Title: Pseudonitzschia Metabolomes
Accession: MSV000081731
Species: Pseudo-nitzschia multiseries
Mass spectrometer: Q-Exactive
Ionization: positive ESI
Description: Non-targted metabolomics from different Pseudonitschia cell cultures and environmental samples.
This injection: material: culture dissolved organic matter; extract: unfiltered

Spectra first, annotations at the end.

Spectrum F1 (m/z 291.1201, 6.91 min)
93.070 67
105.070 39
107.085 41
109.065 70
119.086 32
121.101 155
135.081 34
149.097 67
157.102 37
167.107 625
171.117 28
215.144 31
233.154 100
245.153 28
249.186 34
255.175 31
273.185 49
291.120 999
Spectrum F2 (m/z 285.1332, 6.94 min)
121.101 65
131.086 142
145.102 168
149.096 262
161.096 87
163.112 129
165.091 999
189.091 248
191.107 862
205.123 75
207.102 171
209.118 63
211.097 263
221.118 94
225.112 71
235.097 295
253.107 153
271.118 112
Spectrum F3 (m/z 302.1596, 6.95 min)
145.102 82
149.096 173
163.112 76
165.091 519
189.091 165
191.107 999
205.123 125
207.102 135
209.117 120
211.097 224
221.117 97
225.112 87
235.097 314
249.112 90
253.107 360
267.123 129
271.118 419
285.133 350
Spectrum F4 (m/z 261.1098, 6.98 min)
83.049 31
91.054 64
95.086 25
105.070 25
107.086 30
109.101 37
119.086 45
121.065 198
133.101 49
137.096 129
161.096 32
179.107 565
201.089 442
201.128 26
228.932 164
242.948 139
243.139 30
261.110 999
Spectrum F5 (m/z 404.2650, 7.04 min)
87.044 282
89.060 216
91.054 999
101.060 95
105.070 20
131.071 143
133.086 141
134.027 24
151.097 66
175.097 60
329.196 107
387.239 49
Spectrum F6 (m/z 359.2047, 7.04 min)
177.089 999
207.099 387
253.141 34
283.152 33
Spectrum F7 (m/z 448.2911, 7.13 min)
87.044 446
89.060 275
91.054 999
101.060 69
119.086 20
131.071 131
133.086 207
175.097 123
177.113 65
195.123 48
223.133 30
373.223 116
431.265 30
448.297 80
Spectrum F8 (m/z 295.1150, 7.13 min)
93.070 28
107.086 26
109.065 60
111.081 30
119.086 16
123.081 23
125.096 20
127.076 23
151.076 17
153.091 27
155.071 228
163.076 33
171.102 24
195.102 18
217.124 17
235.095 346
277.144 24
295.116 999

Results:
F1 (291.1201): The ion is C14H20NaO5+. This ion alone may not settle the call.
F2 (285.1332): The ion is C14H21O6+. Possibly an in-source product of F3.
F3 (302.1596): Ion C14H24NO6+, likely [M+NH4]+ of C14H20O6; structure open.
F4 (261.1098): Ion C13H18NaO4+, likely [M+Na]+ of C13H18O4; structure open.
F5 (404.2650): Ion C20H38NO7+, likely [M+NH4]+ of C20H34O7; structure open. Class: Benzene and substituted derivatives.
F6 (359.2047): The ion is C14H27N6O5+. Class: Organonitrogen compounds.
Ranked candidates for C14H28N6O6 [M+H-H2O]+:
- COCN(CO)c1nc(N(COC)COC)nc(N(COC)COC)n1 30%
- something else 70%
F7 (448.2911): Ion C22H42NO8+, likely [M+NH4]+ of C22H38O8; structure open. Class: Benzene and substituted derivatives.
Ranked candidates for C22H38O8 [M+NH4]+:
- OCCOCCOCCOCCOCCOCCOCCCOCc1ccccc1 11%
- something else 89%
F8 (295.1150): The ion is C13H20NaO6+. This ion alone may not settle the call.
